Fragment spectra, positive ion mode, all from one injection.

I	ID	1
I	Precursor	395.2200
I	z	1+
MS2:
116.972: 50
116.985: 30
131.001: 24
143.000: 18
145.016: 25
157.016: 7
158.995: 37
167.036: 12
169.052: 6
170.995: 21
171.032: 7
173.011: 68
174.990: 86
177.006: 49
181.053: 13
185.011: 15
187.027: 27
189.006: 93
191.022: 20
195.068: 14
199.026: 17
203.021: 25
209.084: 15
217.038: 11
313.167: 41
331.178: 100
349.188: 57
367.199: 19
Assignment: Unknown. It comes off at 8.2 min.

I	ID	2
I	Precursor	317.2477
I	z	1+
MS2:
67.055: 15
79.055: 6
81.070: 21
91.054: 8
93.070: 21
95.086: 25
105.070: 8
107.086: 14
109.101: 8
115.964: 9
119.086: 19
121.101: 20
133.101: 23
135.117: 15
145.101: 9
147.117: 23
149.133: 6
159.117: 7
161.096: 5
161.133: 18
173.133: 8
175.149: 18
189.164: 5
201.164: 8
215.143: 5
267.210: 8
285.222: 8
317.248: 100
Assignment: Ion formula C21H33O2+; adduct and structure open. It comes off at 8.4 min.
Annotated peaks: m/z 67.055 C5H7+ | m/z 79.055 C6H7+ | m/z 81.070 C6H9+ | m/z 91.054 C7H7+ | m/z 93.070 C7H9+ | m/z 95.086 C7H11+ | m/z 105.070 C8H9+ | m/z 107.086 C8H11+ | m/z 109.101 C8H13+ | m/z 119.086 C9H11+ | m/z 121.101 C9H13+ | m/z 133.101 C10H13+ | m/z 135.117 C10H15+ | m/z 145.101 C11H13+ | m/z 147.117 C11H15+ | m/z 149.133 C11H17+ | m/z 159.117 C12H15+ | m/z 161.096 C11H13O+ | m/z 161.133 C12H17+ | m/z 173.133 C13H17+ | m/z 175.149 C13H19+ | m/z 189.164 C14H21+ | m/z 201.164 C15H21+ | m/z 215.143 C15H19O+ | m/z 267.210 C20H27+ loss of CH6O2 | m/z 285.222 C20H29O+ loss of CH4O | m/z 317.248 C21H33O2+ (precursor)

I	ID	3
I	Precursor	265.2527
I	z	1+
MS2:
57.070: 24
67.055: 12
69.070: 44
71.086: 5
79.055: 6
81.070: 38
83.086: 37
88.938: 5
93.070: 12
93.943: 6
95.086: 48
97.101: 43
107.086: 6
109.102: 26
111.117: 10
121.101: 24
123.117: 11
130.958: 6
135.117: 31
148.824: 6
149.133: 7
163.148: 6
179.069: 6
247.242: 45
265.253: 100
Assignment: FA 18:1, C18H34O2, [M+H-H2O]+ (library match). Double-bond position and branching are not determined. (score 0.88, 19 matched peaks). It comes off at 8.4 min.
Annotated peaks: m/z 57.070 C4H9+ | m/z 67.055 C5H7+ | m/z 69.070 C5H9+ | m/z 71.086 C5H11+ | m/z 79.055 C6H7+ | m/z 81.070 C6H9+ | m/z 83.086 C6H11+ | m/z 93.070 C7H9+ | m/z 95.086 C7H11+ | m/z 97.101 C7H13+ | m/z 107.086 C8H11+ | m/z 109.102 C8H13+ | m/z 111.117 C8H15+ | m/z 121.101 C9H13+ | m/z 123.117 C9H15+ | m/z 135.117 C10H15+ | m/z 149.133 C11H17+ | m/z 163.148 C12H19+ | m/z 247.242 C18H31+ loss of H2O | m/z 265.253 C18H33O+ (precursor)

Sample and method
Organism: Mus musculus
Mass spectrometer: Q Exactive
Preparation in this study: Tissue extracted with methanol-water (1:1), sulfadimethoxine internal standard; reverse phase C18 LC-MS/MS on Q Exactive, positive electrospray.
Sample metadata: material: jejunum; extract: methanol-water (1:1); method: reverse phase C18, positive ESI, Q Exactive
Study: ABX 3D Mouse Plates 1-16
